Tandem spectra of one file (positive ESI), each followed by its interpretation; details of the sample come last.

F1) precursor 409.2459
mid, 5 to 30%:
70.065 [C4H8N+],86.096 [C5H12N+],136.076 [C8H10NO+],193.098 [C10H13N2O2+],215.140 [C10H19N2O3+]
high, over 30%:
83.060 [C4H7N2+],139.123 [C8H15N2+],167.118 [C9H15N2O+],195.113 [C10H15N2O2+]
Annotation: C20H33N4O5+; most likely C20H32N4O5 as [M+H]+. No structure assigned. Likely class: Carboxylic acids and derivatives. Eluted at 212 s.
Ranked candidates for C20H32N4O5 [M+H]+: 0.07 CC(C)C(NC(=O)C1CCCN1C(=O)C1CCCN1C(=O)C1CCCN1)C(=O)O (in silico); 0.05 CC(C)C(NC(=O)C1CCCN1C(=O)C1CCCN1)C(=O)N1CCCC1C(=O)O (in silico); 0.88 something else

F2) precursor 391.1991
low, up to 5%:
177.102
mid, 5 to 30%:
120.081 [C8H10N+],127.086 [C6H11N2O+],149.023 [C8H5O3+],155.081 [C7H11N2O2+],244.130 [C10H18N3O4+]
high, over 30%:
70.065 [C4H8N+],187.108 [C8H15N2O3+]
Annotation: C19H27N4O5+; most likely C19H26N4O5 as [M+H]+. No structure assigned. Likely class: Polypeptides. Eluted at 173 s.
Ranked candidates for C19H26N4O5 [M+H]+: 0.05 CC(NC(=O)C1CCCN1C(=O)CNC(=O)C(N)Cc1ccccc1)C(=O)O (in silico); 0.05 CC(NC(=O)C1CCCN1C(=O)C(Cc1ccccc1)NC(=O)CN)C(=O)O (in silico); 0.90 something else

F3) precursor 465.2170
mid, 5 to 30%:
170.060,187.087 [C11H11N2O+],335.106 [C16H19N2O4S+],352.133 [C16H22N3O4S+]
high, over 30%:
86.096 [C5H12N+],141.102 [C7H13N2O+],159.092 [C10H11N2+],166.053 [C5H12NO3S+],272.176 [C16H22N3O+],300.171 [C17H22N3O2+]
Annotation: C22H33N4O5S+; most likely C22H32N4O5S as [M+H]+. No structure assigned. Likely class: Polypeptides. Eluted at 195 s.
Ranked candidates for C22H32N4O5S [M+H]+: 0.18 CCC(C)C(N)C(=O)NC(Cc1c[nH]c2ccccc12)C(=O)NC(CCS(C)=O)C(=O)O (in silico); 0.82 something else

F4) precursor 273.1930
mid, 5 to 30%:
60.056,112.088 [C5H10N3+],141.103,172.007,273.194 [C12H25N4O3+ precursor]
high, over 30%:
70.065 [C4H8N+],115.087 [C5H11N2O+],116.071 [C5H10NO2+],158.093,175.120
Annotation: Tentative: Arg-C6:0 (C12H24N4O3, [M+H]+), CCCCCC(=O)NC(CCCNC(=N)N)C(=O)O, or a close isomer. Eluted at 199 s.

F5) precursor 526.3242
mid, 5 to 30%:
294.182 [C15H24N3O3+]
high, over 30%:
86.096 [C5H12N+],116.070 [C5H10NO2+],169.133 [C9H17N2O+],183.149 [C10H19N2O+],197.128 [C10H17N2O2+],211.144 [C11H19N2O2+],217.119 [C9H17N2O4+],312.192 [C15H26N3O4+],411.262
Annotation: C25H44N5O7+; most likely C25H43N5O7 as [M+H]+. No structure assigned. Likely class: Polypeptides. Eluted at 201 s.

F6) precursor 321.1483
low, up to 5%:
84.081,110.926
mid, 5 to 30%:
70.065 [C4H8N+],102.055 [C4H8NO2+],128.107 [C7H14NO+],149.026 [C5H9O3S+]
high, over 30%:
74.023 [C2H4NO2+],75.026 [C3H7S+],86.096 [C5H12N+],166.053 [C5H12NO3S+]
Annotation: C13H25N2O5S+; most likely C13H24N2O5S as [M+H]+. No structure assigned. Likely class: Carboxylic acids and derivatives. Eluted at 182 s.

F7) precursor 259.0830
low, up to 5%:
84.045 [C4H6NO+]
mid, 5 to 30%:
70.065,120.081,188.082 [C10H10N3O+ (loss of C2HNO2)],207.877,214.062 [C11H8N3O2+ (loss of CH3NO)],216.078
high, over 30%:
170.071 [C10H8N3+ (loss of C2H3NO3)],232.072 [C11H10N3O3+ (loss of HCN)],259.083 [C12H11N4O3+ precursor]
Annotation: C12H11N4O3+; most likely C12H10N4O3 as [M+H]+. No structure assigned. Likely class: Pteridines and derivatives. Eluted at 183 s.

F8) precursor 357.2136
low, up to 5%:
169.098,183.150 [C10H19N2O+]
mid, 5 to 30%:
86.096 [C5H12N+],129.102 [C6H13N2O+],141.102 [C7H13N2O+],226.119 [C10H16N3O3+]
high, over 30%:
70.065 [C4H8N+],127.087 [C6H11N2O+],155.082 [C7H11N2O2+]
Annotation: C16H29N4O5+; most likely C16H28N4O5 as [M+H]+. No structure assigned. Likely class: Polypeptides. Eluted at 179 s.
Ranked candidates for C16H28N4O5 [M+H]+: 0.12 CC(C)CC(NC(=O)C(C)NC(=O)CNC(=O)C1CCCN1)C(=O)O (in silico); 0.06 CCC(C)C(NC(=O)C(C)NC(=O)CNC(=O)C1CCCN1)C(=O)O (in silico); 0.82 something else

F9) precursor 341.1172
mid, 5 to 30%:
70.065 [C4H8N+],74.060 [C3H8NO+],144.081 [C10H10N+],148.043 [C5H10NO2S+],166.087 [C9H12NO2+],176.038 [C6H10NO3S+],231.114 [C13H15N2O2+],277.120
high, over 30%:
84.044 [C4H6NO+],120.081 [C8H10N+]
Annotation: C15H21N2O5S+; most likely C15H20N2O5S as [M+H]+. No structure assigned. Likely class: Carboxylic acids and derivatives. Eluted at 214 s.
Ranked candidates for C15H20N2O5S [M+H]+: 0.21 CS(=O)CCC(NC=O)C(=O)NC(Cc1ccccc1)C(=O)O (in silico); 0.79 something else

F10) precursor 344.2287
mid, 5 to 30%:
70.065,74.060,84.045,86.097,102.055,120.066,177.113 [C8H17O4+],197.130
high, over 30%:
89.060 [C4H9O2+],133.087 [C6H13O3+]
Annotation: Composition C14H34NO8+; not identified further. Likely class: Organooxygen compounds. Eluted at 181 s.

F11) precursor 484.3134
mid, 5 to 30%:
72.081 [C4H10N+],86.096 [C5H12N+],128.107 [C7H14NO+],175.108 [C7H15N2O3+],185.165 [C10H21N2O+],272.194
high, over 30%:
70.065 [C4H8N+],169.134 [C9H17N2O+],197.129 [C10H17N2O2+],272.162
Annotation: C23H42N5O6+; most likely C23H41N5O6 as [M+H]+. No structure assigned. Likely class: Polypeptides. Eluted at 191 s.

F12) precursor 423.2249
mid, 5 to 30%:
70.065 [C4H8N+],72.081 [C4H10N+],84.081 [C5H10N+],129.102 [C6H13N2O+],136.076 [C8H10NO+],187.108 [C8H15N2O3+],213.124 [C10H17N2O3+]
high, over 30%:
120.081 [C8H10N+],159.113 [C7H15N2O2+],237.124 [C12H17N2O3+]
Annotation: C20H31N4O6+; most likely C20H30N4O6 as [M+H]+. No structure assigned. Likely class: Polypeptides. Eluted at 207 s.
Ranked candidates for C20H30N4O6 [M+H]+: 0.16 CC(NC(=O)C(Cc1ccccc1)NC(=O)C(NC(=O)C(N)CO)C(C)C)C(=O)O (in silico); 0.84 something else

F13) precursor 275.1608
low, up to 5%:
212.129 [C11H18NO3+ (loss of CH5NO2)]
mid, 5 to 30%:
70.065 [C4H8N+],83.085,130.050 [C5H8NO3+],146.118 [C7H16NO2+]
high, over 30%:
84.044 [C4H6NO+],100.112 [C6H14N+]
Annotation: Level 3: related to the [M+H]+ ion of gamma-Glutamylleucine, CC(C)CC(NC(=O)CCC(N)C(=O)O)C(=O)O, with +CH2 (+14.0157 Da). So [M+H]+ of C12H22N2O5. Probably one more CH2 (methylated form or homolog); the site is not known. The formula is firmer than the structure. Eluted at 204 s.

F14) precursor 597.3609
mid, 5 to 30%:
116.071 [C5H10NO2+],268.166 [C13H22N3O3+],294.182 [C15H24N3O3+],383.231,482.297 [C23H40N5O6+]
high, over 30%:
183.149 [C10H19N2O+],211.144 [C11H19N2O2+],217.119 [C9H17N2O4+],312.192 [C15H26N3O4+],427.256 [C20H35N4O6+]
Annotation: C28H49N6O8+; most likely C28H48N6O8 as [M+H]+. No structure assigned. Likely class: Polypeptides. Eluted at 217 s.

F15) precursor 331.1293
low, up to 5%:
98.060,101.107 [C5H13N2+],177.055
mid, 5 to 30%:
70.065 [C4H8N+],86.097 [C5H12N+],197.165
high, over 30%:
84.081 [C5H10N+],129.102 [C6H13N2O+]
Annotation: Best formula C17H18N2O5 as [M+H]+; not identified further. Eluted at 186 s.

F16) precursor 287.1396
low, up to 5%:
70.065 [C4H8N+],86.096,98.003
mid, 5 to 30%:
98.060 [C5H8NO+],116.071 [C5H10NO2+],160.076 [C10H10NO+]
high, over 30%:
72.081 [C4H10N+],130.065 [C9H8N+],144.081 [C10H10N+],170.060 [C11H8NO+]
Annotation: Composition C16H19N2O3+; not identified further. Likely class: Carboxylic acids and derivatives. Eluted at 203 s.

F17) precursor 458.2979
mid, 5 to 30%:
185.165 [C10H21N2O+],215.103 [C9H15N2O4+],249.160 [C14H21N2O2+]
high, over 30%:
72.081 [C4H10N+],86.096 [C5H12N+],133.061 [C4H9N2O3+],136.076 [C8H10NO+],199.181 [C11H23N2O+],227.176 [C12H23N2O2+],232.130 [C9H18N3O4+]
Annotation: C21H40N5O6+; most likely C21H39N5O6 as [M+H]+. No structure assigned. Likely class: Polypeptides. Eluted at 206 s.

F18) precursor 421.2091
mid, 5 to 30%:
127.087 [C6H11N2O+],141.102 [C7H13N2O+],157.097 [C7H13N2O2+],166.086 [C9H12NO2+],169.098 [C8H13N2O2+],185.092 [C8H13N2O3+],235.106,253.119 [C12H17N2O4+],350.168
high, over 30%:
70.065 [C4H8N+]
Annotation: C20H29N4O6+; most likely C20H28N4O6 as [M+H]+. No structure assigned. Likely class: Polypeptides. Eluted at 197 s.
Ranked candidates for C20H28N4O6 [M+H]+: 0.22 CC(N)C(=O)N1CCCC1C(=O)NC(CO)C(=O)NC(Cc1ccccc1)C(=O)O (in silico); 0.78 something else

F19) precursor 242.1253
low, up to 5%:
86.035,97.051
mid, 5 to 30%:
57.070 [C4H9+],84.044 [C4H6NO+],86.096 [C5H12N+],125.046 [C4H5N4O+],140.057,168.052 [C5H6N5O2+ (loss of C4H10O)],197.129
high, over 30%:
142.073
Annotation: C9H16N5O3+; most likely C9H15N5O3 as [M+H]+. No structure assigned. Likely class: Diazines. Eluted at 162 s.

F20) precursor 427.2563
mid, 5 to 30%:
74.060 [C3H8NO+],86.096 [C5H12N+],199.108 [C9H15N2O3+],215.140 [C10H19N2O3+]
high, over 30%:
70.065 [C4H8N+],116.070 [C5H10NO2+],183.149 [C10H19N2O+],211.144 [C11H19N2O2+],217.119 [C9H17N2O4+],312.193 [C15H26N3O4+]
Annotation: C20H35N4O6+; most likely C20H34N4O6 as [M+H]+. No structure assigned. Eluted at 169 s.

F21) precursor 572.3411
mid, 5 to 30%:
185.129 [C9H17N2O2+],186.088 [C7H12N3O3+],257.125 [C10H17N4O4+],342.215,388.221 [C18H32N2O7+•]
high, over 30%:
86.096 [C5H12N+],157.134 [C8H17N2O+],271.178,299.173,370.211 [C18H30N2O6+•]
Annotation: C25H46N7O8+; most likely C25H45N7O8 as [M+H]+. No structure assigned. Likely class: Polypeptides. Eluted at 209 s.

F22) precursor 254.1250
low, up to 5%:
59.060,85.039 [C3H5N2O+],109.051 [C4H5N4+],170.067 [C5H8N5O2+ (loss of C5H8O)]
mid, 5 to 30%:
86.035,110.035 [C4H4N3O+],112.050 [C4H6N3O+],254.125 [C10H16N5O3+ precursor]
high, over 30%:
137.046 [C5H5N4O+],180.052 [C6H6N5O2+ (loss of C4H10O)]
Annotation: C10H16N5O3+; most likely C10H15N5O3 as [M+H]+. No structure assigned. Eluted at 203 s.

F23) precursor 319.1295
mid, 5 to 30%:
70.065 [C4H8N+],98.060 [C5H8NO+],132.081 [C9H10N+],182.085 [C12H10N2+•],195.091 [C13H11N2+],241.098,247.085,301.119 [C16H17N2O4+ (loss of H2O)],319.132 [C16H19N2O5+ precursor]
high, over 30%:
211.087 [C13H11N2O+]
Annotation: C16H19N2O5+; most likely C16H18N2O5 as [M+H]+. No structure assigned. Eluted at 164 s.
Ranked candidates for C16H18N2O5 [M+H]+: 0.16 1-(1H-perimidin-2-yl)pentane-1,2,3,4,5-pentol, OCC(O)C(O)C(O)C(O)C1=Nc2cccc3cccc(c23)N1; 0.13 1-(9H-pyrido[3,4-b]indol-1-yl)pentane-1,2,3,4,5-pentol, OCC(O)C(O)C(O)C(O)c1nccc2c1[nH]c1ccccc12 (in silico); 0.13 1-(1H-benzo[f]benzimidazol-2-yl)pentane-1,2,3,4,5-pentol, OCC(O)C(O)C(O)C(O)c1nc2cc3ccccc3cc2[nH]1; 0.06 OCc1cc2c([nH]c3ccccc32)c(C(O)C(O)C(O)CO)n1; 0.52 something else

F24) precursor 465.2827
mid, 5 to 30%:
116.071 [C5H10NO2+],178.134 [C10H16N3+],209.141 [C12H19NO2+•],237.136 [C13H19NO3+•]
high, over 30%:
110.071 [C5H8N3+],136.076 [C8H10NO+],223.156 [C11H19N4O+],251.151,332.210,350.220
Annotation: C22H37N6O5+; most likely C22H36N6O5 as [M+H]+. No structure assigned. Likely class: Polypeptides. Eluted at 155 s.

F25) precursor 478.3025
mid, 5 to 30%:
70.065 [C4H8N+],120.081 [C8H10N+],197.165 [C11H21N2O+],231.150 [C14H19N2O+],233.166 [C14H21N2O+],237.124 [C12H17N2O3+],242.187 [C12H24N3O2+],478.304 [C24H40N5O5+ precursor]
high, over 30%:
84.081 [C5H10N+],129.102 [C6H13N2O+]
Annotation: C24H40N5O5+; most likely C24H39N5O5 as [M+H]+. No structure assigned. Likely class: Polypeptides. Eluted at 196 s.

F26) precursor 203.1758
low, up to 5%:
87.092,185.165 [C10H21N2O+ (loss of H2O)]
mid, 5 to 30%:
71.085 [C5H11+],88.075 [C4H10NO+]
high, over 30%:
58.065 [C3H8N+],70.065 [C4H8N+],156.138 [C9H18NO+ (loss of CH5NO)]
Annotation: Composition C10H23N2O2+; not identified further. Eluted at 175 s.

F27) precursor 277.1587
low, up to 5%:
72.081,86.096 [C5H12N+],190.098
mid, 5 to 30%:
61.011 [C2H5S+],84.044 [C4H6NO+],136.076 [C8H10NO+]
high, over 30%:
70.065 [C4H8N+],118.068 [C5H12NS+],120.081 [C8H10N+]
Annotation: C12H25N2O3S+; most likely C12H24N2O3S as [M+H]+. No structure assigned. Likely class: Carboxylic acids and derivatives. Eluted at 196 s.

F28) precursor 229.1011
low, up to 5%:
74.060 [C3H8NO+],104.053
mid, 5 to 30%:
56.050 [C3H6N+],84.044 [C4H6NO+],102.055 [C4H8NO2+],153.102 [C8H13N2O+ (loss of C2H4OS)]
high, over 30%:
70.065 [C4H8N+],125.071 [C6H9N2O+],181.097 [C9H13N2O2+ (loss of CH4S)]
Annotation: Composition C10H17N2O2S+; not identified further. Eluted at 185 s.

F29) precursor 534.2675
low, up to 5%:
110.071,278.126,534.266 [C24H36N7O7+ precursor]
mid, 5 to 30%:
116.071 [C5H10NO2+],221.104 [C10H13N4O2+],223.083 [C9H11N4O3+]
high, over 30%:
249.099 [C11H13N4O3+],306.121,391.211,419.206
Annotation: C24H36N7O7+; most likely C24H35N7O7 as [M+H]+. No structure assigned. Likely class: Polypeptides. Eluted at 196 s.
Ranked candidates for C24H35N7O7 [M+H]+: 0.07 CCC(C)C(NC(=O)CNC(=O)C(Cc1cnc[nH]1)NC(=O)C1CCC(=O)N1)C(=O)N1CCCC1C(=O)O (in silico); 0.03 CC(C)CC(NC(=O)CNC(=O)C(Cc1cnc[nH]1)NC(=O)C1CCC(=O)N1)C(=O)N1CCCC1C(=O)O (in silico); 0.90 something else

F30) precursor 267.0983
mid, 5 to 30%:
70.065 [C4H8N+],85.028 [C4H5O2+],92.049 [C6H6N+],120.044 [C7H6NO+],120.081 [C8H10N+],160.076 [C10H10NO+],203.081 [C11H11N2O2+ (loss of CH2O2 + H2O)],221.092 [C11H13N2O3+ (loss of CH2O2)]
high, over 30%:
137.071 [C7H9N2O+],175.087 [C10H11N2O+ (loss of C2H4O4)]
Annotation: C12H15N2O5+; most likely C12H14N2O5 as [M+H]+. No structure assigned. Likely class: Carboxylic acids and derivatives. Eluted at 183 s.

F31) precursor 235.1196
low, up to 5%:
81.070,110.072
mid, 5 to 30%:
57.034 [C3H5O+],71.050 [C4H7O+],99.081 [C6H11O+],235.121 [C11H15N4O2+ precursor]
high, over 30%:
137.047 [C7H7NO2+•]
Annotation: Ion formula probably C11H15N4O2+. Likely class: Imidazopyrimidines. Eluted at 214 s.

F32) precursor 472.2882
mid, 5 to 30%:
113.071 [C5H9N2O+],115.086 [C5H11N2O+],194.129 [C10H16N3O+],195.113 [C10H15N2O2+],225.171 [C11H21N4O+]
high, over 30%:
70.065 [C4H8N+],185.103 [C7H13N4O2+],237.135 [C11H17N4O2+],254.161 [C11H20N5O2+],472.288 [C20H38N7O6+ precursor]
Annotation: C20H38N7O6+; most likely C20H37N7O6 as [M+H]+. No structure assigned. Likely class: Polypeptides. Eluted at 208 s.

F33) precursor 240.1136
low, up to 5%:
154.065 [C11H8N+ (loss of C3H6N2O)]
mid, 5 to 30%:
86.096,198.103 [C12H12N3+ (loss of C2H2O)],240.113 [C14H14N3O+ precursor]
high, over 30%:
70.065 [C4H8N+],110.071 [C5H8N3+],181.076 [C12H9N2+ (loss of C2H5NO)]
Annotation: Composition C14H14N3O+; not identified further. Eluted at 206 s.
Ranked candidates for C14H13N3O [M+H]+: 0.10 CC(=O)NCc1nccc2c1[nH]c1ccccc12 (in silico); 0.90 something else

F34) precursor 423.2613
low, up to 5%:
211.145
mid, 5 to 30%:
116.070 [C5H10NO2+],129.102 [C6H13N2O+],183.149 [C10H19N2O+]
high, over 30%:
70.065 [C4H8N+],213.124 [C10H17N2O3+]
Annotation: C21H35N4O5+; most likely C21H34N4O5 as [M+H]+. No structure assigned. Likely class: Polypeptides. Eluted at 165 s.
Ranked candidates for C21H34N4O5 [M+H]+: 0.07 CC(C)CC(NC(=O)C1CCCN1)C(=O)N1CCCC1C(=O)N1CCCC1C(=O)O (in silico); 0.06 CCC(C)C(NC(=O)C1CCCN1)C(=O)N1CCCC1C(=O)N1CCCC1C(=O)O (in silico); 0.87 something else

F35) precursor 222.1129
mid, 5 to 30%:
123.068 [C7H9NO+•],137.083 [C8H11NO+•],138.055 [C7H8NO2+ (loss of C5H8O)],138.091 [C8H12NO+ (loss of C4H4O2)],150.055 [C8H8NO2+ (loss of C4H8O)],166.086 [C9H12NO2+ (loss of C3H4O)],176.107 [C11H14NO+ (loss of CH2O2)],204.102 [C12H14NO2+ (loss of H2O)]
high, over 30%:
194.118 [C11H16NO2+ (loss of CO)],222.113 [C12H16NO3+ precursor]
Annotation: C12H16NO3+; most likely C12H15NO3 as [M+H]+. No structure assigned. Eluted at 154 s.

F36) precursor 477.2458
low, up to 5%:
116.070,156.077,380.193
mid, 5 to 30%:
235.119 [C11H15N4O2+],334.189,362.183 [C17H24N5O4+],477.247 [C22H33N6O6+ precursor]
high, over 30%:
110.071 [C5H8N3+]
Annotation: C22H33N6O6+; most likely C22H32N6O6 as [M+H]+. No structure assigned. Likely class: Polypeptides. Eluted at 178 s.
Ranked candidates for C22H32N6O6 [M+H]+: 0.09 CC(C)CC(NC(=O)C1CCC(=O)N1)C(=O)NC(Cc1cnc[nH]1)C(=O)N1CCCC1C(=O)O (in silico); 0.07 CCC(C)C(NC(=O)C1CCC(=O)N1)C(=O)NC(Cc1cnc[nH]1)C(=O)N1CCCC1C(=O)O (in silico); 0.84 something else

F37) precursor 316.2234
low, up to 5%:
72.081 [C4H10N+],203.139 [C9H19N2O3+]
mid, 5 to 30%:
69.070 [C5H9+],70.065 [C4H8N+],116.070 [C5H10NO2+],173.129 [C8H17N2O2+],199.181 [C11H23N2O+]
high, over 30%:
86.096 [C5H12N+]
Annotation: C15H30N3O4+; most likely C15H29N3O4 as [M+H]+. No structure assigned. Eluted at 171 s.

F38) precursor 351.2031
low, up to 5%:
114.091
mid, 5 to 30%:
86.096 [C5H12N+],136.076 [C8H10NO+],183.150 [C10H19N2O+]
high, over 30%:
70.065 [C4H8N+]
Annotation: Composition C17H27N4O4+; not identified further. Likely class: Carboxylic acids and derivatives. Eluted at 215 s.

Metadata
Sample origin: Burkholderia
Mass spectrometer: Orbitrap ID-X
Sample: method: Orbitrap ID-X LC-MS/MS; extract: butanol; medium: M20
Dataset: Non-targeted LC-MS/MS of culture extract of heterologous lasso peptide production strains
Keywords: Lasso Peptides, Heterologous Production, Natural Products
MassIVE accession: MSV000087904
